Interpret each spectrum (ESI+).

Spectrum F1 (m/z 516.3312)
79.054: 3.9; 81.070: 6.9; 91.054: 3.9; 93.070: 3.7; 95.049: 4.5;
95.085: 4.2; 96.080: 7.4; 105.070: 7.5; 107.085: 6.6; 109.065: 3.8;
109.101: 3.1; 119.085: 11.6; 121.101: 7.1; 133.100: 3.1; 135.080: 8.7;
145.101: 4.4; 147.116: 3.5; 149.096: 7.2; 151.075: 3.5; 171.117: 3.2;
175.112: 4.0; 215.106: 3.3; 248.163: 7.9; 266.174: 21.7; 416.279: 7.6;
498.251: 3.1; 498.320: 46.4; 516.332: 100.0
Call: The ion is C30H46NO6+. Eluted at 462 s.
Assigned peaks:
m/z 79.054 C6H7+
m/z 81.070 C6H9+
m/z 91.054 C7H7+
m/z 93.070 C7H9+
m/z 95.049 C6H7O+
m/z 95.085 C7H11+
m/z 96.080 C6H10N+
m/z 105.070 C8H9+
m/z 107.085 C8H11+
m/z 109.065 C7H9O+
m/z 109.101 C8H13+
m/z 119.085 C9H11+
m/z 135.080 C9H11O+
m/z 147.116 C11H15+
m/z 149.096 C10H13O+
m/z 151.075 C9H11O2+
m/z 171.117 C13H15+
m/z 175.112 C12H15O+
m/z 215.106 C14H15O2+
m/z 248.163 C15H22NO2+
m/z 266.174 C15H24NO3+
m/z 416.279 C25H38NO4+
m/z 498.320 C30H44NO5+
m/z 516.332 precursor

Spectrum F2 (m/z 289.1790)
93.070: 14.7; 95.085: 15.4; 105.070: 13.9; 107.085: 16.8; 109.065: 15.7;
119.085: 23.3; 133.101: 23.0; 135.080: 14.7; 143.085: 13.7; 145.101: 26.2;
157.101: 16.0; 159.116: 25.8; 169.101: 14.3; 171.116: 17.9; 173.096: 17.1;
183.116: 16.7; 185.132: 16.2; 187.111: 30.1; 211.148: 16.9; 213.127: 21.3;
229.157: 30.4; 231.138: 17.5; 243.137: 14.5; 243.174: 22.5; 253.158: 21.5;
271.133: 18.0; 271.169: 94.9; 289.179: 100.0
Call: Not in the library, but it fragments like 3,8,12,16-tetramethyl-7,18-dioxatricyclo[13.3.0.06,8]octadeca-2,11,15-trien-17-one (CC1=CCCC2(C)OC2CCC(C)=CC2OC(=O)C(C)=C2CC1) offset by -28.0313 = -C2H4. That gives C18H24O3 ([M+H]+). The scaffold is a hypothesis. Eluted at 462 s.
Assigned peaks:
m/z 93.070 C7H9+
m/z 95.085 C7H11+
m/z 105.070 C8H9+
m/z 107.085 C8H11+
m/z 119.085 C9H11+
m/z 135.080 C9H11O+
m/z 143.085 C11H11+
m/z 157.101 C12H13+
m/z 159.116 C12H15+
m/z 169.101 C13H13+
m/z 171.116 C13H15+
m/z 173.096 C12H13O+
m/z 183.116 C14H15+
m/z 185.132 C14H17+
m/z 211.148 C16H19+
m/z 213.127 C15H17O+
m/z 229.157 C16H21O+
m/z 243.174 C17H23O+
m/z 253.158 C18H21O+
m/z 271.169 C18H23O2+
m/z 289.179 precursor

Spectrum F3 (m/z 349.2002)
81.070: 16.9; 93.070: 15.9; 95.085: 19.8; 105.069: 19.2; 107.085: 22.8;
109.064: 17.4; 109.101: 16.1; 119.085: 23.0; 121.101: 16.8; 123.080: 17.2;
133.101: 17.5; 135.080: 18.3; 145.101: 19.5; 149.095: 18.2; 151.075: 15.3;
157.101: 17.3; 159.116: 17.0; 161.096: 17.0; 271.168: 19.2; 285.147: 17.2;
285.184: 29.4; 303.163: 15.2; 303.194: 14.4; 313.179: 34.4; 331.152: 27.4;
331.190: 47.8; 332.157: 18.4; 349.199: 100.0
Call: The ion is C20H29O5+. Eluted at 463 s.
Assigned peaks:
m/z 81.070 C6H9+
m/z 93.070 C7H9+
m/z 95.085 C7H11+
m/z 105.069 C8H9+
m/z 107.085 C8H11+
m/z 109.064 C7H9O+
m/z 109.101 C8H13+
m/z 119.085 C9H11+
m/z 123.080 C8H11O+
m/z 135.080 C9H11O+
m/z 149.095 C10H13O+
m/z 151.075 C9H11O2+
m/z 157.101 C12H13+
m/z 159.116 C12H15+
m/z 161.096 C11H13O+
m/z 271.168 C18H23O2+
m/z 285.147 C18H21O3+
m/z 285.184 C19H25O2+
m/z 303.194 C19H27O3+
m/z 313.179 C20H25O3+
m/z 331.190 C20H27O4+
m/z 349.199 precursor
